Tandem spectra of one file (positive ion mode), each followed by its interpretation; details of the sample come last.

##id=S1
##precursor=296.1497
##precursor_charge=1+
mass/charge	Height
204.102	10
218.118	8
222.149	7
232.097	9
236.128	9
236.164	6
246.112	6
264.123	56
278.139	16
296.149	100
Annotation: Fragments: 278.139 C15H20NO4+, 264.123 C14H18NO4+, 236.128 C13H18NO3+, 232.097 C13H14NO3+, 218.118 C13H16NO2+, 204.102 C12H14NO2+. The ion is C15H22NO5+. Estimated probability 1.00. Retention time: 341 s.

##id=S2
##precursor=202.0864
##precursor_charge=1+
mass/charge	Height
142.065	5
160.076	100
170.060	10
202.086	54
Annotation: Peaks explained: 170.060 C11H8NO+, 160.076 C10H10NO+, 142.065 C10H8N+. The ion is C12H12NO2+. Estimated probability 1.00. Retention time: 348 s.

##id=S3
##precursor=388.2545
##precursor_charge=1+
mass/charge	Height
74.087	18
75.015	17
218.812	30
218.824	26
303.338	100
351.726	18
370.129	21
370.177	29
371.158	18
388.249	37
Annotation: No confident match or formula. Retention time: 323 s.

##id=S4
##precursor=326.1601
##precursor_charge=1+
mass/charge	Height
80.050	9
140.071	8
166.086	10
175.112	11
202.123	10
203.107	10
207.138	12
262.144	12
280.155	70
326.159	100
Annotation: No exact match. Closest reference: 3-Pyrrolidineacetic acid, 2-carboxy-4-[(1Z,3E,5R)-5-carboxy-1-methyl-1,3-hexadien-1-yl]-, (2S,3S,4S)-, CC(=CC=CC(C)C(=O)O)C1CNC(C(=O)O)C1CC(=O)O ([M+H]+ 312.1442), shifted by +14.0157 (+CH2). (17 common, 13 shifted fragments) Ion C16H24NO6+, neutral C16H23NO6. Suggests one more CH2 (methylated form or homolog). The formula is firmer than the structure. Retention time: 358 s.

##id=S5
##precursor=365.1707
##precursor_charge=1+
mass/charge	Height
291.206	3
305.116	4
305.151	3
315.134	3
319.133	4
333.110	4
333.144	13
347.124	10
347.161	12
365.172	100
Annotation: The ion is C18H25N2O6+. Estimated probability 0.97. Retention time: 332 s.

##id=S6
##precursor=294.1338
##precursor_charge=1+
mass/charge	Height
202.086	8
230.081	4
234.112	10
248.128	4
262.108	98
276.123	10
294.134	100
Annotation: The ion is C15H20NO5+. Estimated probability 1.00. Retention time: 342 s.

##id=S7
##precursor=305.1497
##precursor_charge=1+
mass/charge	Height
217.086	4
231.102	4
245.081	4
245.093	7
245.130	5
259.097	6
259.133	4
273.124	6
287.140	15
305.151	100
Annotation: Fragment formulas: 287.140 C16H19N2O3+, 259.097 C15H15O4+, 245.093 C13H13N2O3+. Best ion formula, uncertain: C16H21N2O4+. Estimated probability 0.72. Retention time: 353 s.

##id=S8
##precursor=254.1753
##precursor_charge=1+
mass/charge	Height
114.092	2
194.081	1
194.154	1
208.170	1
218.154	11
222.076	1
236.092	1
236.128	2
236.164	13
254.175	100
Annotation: Likely formula C14H23NO3 ([M+H]+, ion C14H24NO3+). Estimated probability 0.84. Retention time: 325 s.

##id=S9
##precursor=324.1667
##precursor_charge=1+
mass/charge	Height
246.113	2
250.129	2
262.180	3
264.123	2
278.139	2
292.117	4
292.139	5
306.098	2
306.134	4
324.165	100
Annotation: Unassigned. Retention time: 378 s.

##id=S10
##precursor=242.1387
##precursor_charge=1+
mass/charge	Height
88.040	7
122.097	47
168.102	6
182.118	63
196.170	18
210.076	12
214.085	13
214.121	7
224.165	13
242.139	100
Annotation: Likely formula C12H19NO4 ([M+H]+, ion C12H20NO4+). Estimated probability 0.93. Retention time: 338 s.

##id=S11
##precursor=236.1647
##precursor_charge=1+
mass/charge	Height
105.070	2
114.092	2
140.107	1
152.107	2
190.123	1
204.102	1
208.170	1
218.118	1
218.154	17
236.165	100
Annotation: The ion is C14H22NO2+. Estimated probability 1.00. Retention time: 342 s.

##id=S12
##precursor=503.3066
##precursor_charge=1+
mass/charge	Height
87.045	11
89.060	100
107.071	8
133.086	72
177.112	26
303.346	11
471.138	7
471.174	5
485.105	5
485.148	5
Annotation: Peaks explained: 133.086 C6H13O3+, 89.060 C4H9O2+. Tentative: undecaethylene glycol (C22H46O12, [M+H]+), OCCOCCOCCOCCOCCOCCOCCOCCOCCOCCOCCO, or a close isomer. Retention time: 362 s.

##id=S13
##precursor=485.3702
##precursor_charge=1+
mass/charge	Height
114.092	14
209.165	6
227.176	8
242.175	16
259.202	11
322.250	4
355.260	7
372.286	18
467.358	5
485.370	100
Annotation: Fragment formulas: 372.286 C19H38N3O4+, 355.260 C19H35N2O4+, 259.202 C13H27N2O3+, 242.175 C13H24NO3+, 227.176 C12H23N2O2+, 114.092 C6H12NO+. Likely formula C25H48N4O5 ([M+H]+, ion C25H49N4O5+). Estimated probability 0.98. Retention time: 387 s.
Possible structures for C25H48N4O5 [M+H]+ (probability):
COC(=O)CCCCCNC(=O)CCCCCNC(=O)CCCCCNC(=O)CCCCCN (in silico) 21%
something else 79%

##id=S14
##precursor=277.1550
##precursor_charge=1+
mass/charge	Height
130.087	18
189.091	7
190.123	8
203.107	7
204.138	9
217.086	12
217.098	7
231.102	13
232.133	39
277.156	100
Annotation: Main product ions: 232.133 C14H18NO2+, 130.087 C6H12NO2+. The ion is C15H21N2O3+. Estimated probability 0.91. Retention time: 371 s.

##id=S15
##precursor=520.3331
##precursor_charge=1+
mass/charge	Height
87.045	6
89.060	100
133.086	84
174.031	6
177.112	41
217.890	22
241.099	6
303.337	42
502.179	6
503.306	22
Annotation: Fragments: 503.306 C22H47O12+, 177.112 C8H17O4+, 133.086 C6H13O3+, 89.060 C4H9O2+. undecaethylene glycol, OCCOCCOCCOCCOCCOCCOCCOCCOCCOCCOCCO; C22H46O12, [M+NH4]+. No standard was run. Estimated probability 0.92. Retention time: 361 s.
Possible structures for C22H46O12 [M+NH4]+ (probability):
undecaethylene glycol, OCCOCCOCCOCCOCCOCCOCCOCCOCCOCCOCCO 92%
something else 8%

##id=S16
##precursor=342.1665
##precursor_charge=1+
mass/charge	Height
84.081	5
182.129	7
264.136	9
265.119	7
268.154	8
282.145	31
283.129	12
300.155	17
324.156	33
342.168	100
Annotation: Best ion formula, uncertain: C15H24N3O6+. Estimated probability 0.56. Retention time: 354 s.

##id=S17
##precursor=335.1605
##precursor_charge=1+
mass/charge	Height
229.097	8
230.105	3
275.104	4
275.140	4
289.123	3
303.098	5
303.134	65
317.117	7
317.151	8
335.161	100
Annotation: Best ion formula, uncertain: C17H23N2O5+. Estimated probability 0.73. Retention time: 341 s.

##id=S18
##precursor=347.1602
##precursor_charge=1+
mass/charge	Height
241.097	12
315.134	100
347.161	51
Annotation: Peaks explained: 315.134 C17H19N2O4+, 241.097 C14H13N2O2+. The ion is C18H23N2O5+. Estimated probability 1.00. Retention time: 335 s.

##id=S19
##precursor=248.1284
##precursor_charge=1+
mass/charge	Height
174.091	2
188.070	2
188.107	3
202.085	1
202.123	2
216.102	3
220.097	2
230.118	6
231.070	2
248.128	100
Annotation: Fragments: 230.118 C14H16NO2+, 216.102 C13H14NO2+. The ion is C14H18NO3+. Estimated probability 0.99. Retention time: 333 s.

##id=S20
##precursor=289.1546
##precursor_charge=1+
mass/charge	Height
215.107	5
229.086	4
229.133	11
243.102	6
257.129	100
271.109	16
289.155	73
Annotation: Peaks explained: 257.129 C15H17N2O2+, 243.102 C15H15O3+, 229.133 C14H17N2O+, 229.086 C14H13O3+, 215.107 C14H15O2+. The ion is C16H21N2O3+. Estimated probability 1.00. Retention time: 330 s.

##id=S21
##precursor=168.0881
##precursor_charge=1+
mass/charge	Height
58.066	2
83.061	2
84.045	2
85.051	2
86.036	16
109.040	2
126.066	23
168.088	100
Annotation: Main product ions: 126.066 C5H8N3O+, 109.040 C5H5N2O+, 58.066 C3H8N+. Likely formula C6H9N5O ([M+H]+, ion C6H10N5O+). Estimated probability 0.97. Retention time: 371 s.
Possible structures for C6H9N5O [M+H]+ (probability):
n-cyclopropylammeline, Nc1nc(O)nc(NC2CC2)n1 43%
6-amino-4-(prop-2-enylamino)-1H-1,3,5-triazin-2-one, C=CCNc1nc(N)[nH]c(=O)n1 6%
something else 51%

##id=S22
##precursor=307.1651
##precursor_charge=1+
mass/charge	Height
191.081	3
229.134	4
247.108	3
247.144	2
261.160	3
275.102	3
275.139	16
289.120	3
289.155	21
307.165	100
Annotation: Fragment formulas: 289.155 C16H21N2O3+, 275.139 C15H19N2O3+, 229.134 C14H17N2O+. The ion is C16H23N2O4+. Estimated probability 0.99. Retention time: 334 s.

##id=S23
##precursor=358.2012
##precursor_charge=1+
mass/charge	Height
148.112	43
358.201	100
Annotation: The ion is C21H28NO4+. Estimated probability 0.99. Retention time: 358 s.

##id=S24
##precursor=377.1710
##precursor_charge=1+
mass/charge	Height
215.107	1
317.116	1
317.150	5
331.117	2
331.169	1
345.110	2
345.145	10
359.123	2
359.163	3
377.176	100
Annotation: Unknown. Retention time: 352 s.

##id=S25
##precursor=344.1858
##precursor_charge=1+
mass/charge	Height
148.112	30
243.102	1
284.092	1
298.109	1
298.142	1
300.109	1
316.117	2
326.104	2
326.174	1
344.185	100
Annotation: Main product ions: 243.102 C15H15O3+, 148.112 C10H14N+. The ion is C20H26NO4+. Estimated probability 0.98. Retention time: 362 s.

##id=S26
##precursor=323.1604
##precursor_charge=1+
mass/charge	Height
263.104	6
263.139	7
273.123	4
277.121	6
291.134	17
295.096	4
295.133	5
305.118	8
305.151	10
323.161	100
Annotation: Assigned ions: 305.151 C16H21N2O4+, 291.134 C15H19N2O4+, 263.139 C14H19N2O3+, 263.104 C13H15N2O4+. The ion is C16H23N2O5+. Estimated probability 0.99. Retention time: 353 s.

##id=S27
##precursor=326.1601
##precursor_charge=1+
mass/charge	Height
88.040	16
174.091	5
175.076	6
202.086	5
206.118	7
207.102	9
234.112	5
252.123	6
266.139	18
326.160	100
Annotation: The ion is C16H24NO6+. Estimated probability 0.99. Retention time: 328 s.

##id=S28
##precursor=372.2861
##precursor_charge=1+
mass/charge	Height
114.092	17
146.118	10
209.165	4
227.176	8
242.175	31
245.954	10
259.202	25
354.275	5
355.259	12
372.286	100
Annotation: Likely formula C19H37N3O4 ([M+H]+, ion C19H38N3O4+). Estimated probability 0.97. Retention time: 362 s.
Possible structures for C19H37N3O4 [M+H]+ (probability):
COC(=O)CCCCCNC(=O)CCCCCNC(=O)CCCCCN (in silico) 21%
something else 79%

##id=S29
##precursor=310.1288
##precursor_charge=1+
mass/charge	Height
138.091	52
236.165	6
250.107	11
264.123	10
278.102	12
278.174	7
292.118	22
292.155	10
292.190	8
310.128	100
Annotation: Main product ions: 292.118 C15H18NO5+, 278.102 C14H16NO5+, 250.107 C13H16NO4+, 138.091 C8H12NO+. The ion is C15H20NO6+. Estimated probability 1.00. Retention time: 355 s.

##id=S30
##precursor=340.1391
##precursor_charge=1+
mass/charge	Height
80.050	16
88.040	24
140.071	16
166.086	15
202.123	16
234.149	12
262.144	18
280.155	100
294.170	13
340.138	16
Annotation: Assigned ions: 262.144 C15H20NO3+, 140.071 C7H10NO2+, 88.040 C3H6NO2+. The ion is C16H22NO7+. Estimated probability 0.99. Retention time: 384 s.

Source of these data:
Listed for the study as a whole: Synechococcus, environmental samples
Mass spectrometer: Orbitrap QExactive HF
Study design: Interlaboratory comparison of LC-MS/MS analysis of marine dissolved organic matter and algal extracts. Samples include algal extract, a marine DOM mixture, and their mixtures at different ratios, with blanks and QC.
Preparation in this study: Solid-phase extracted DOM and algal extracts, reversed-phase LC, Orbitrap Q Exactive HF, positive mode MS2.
Material: marine DOM
Data set: DOM Interlab-LCMS 2021 - lab15
Keywords: DOM, Interlab Study
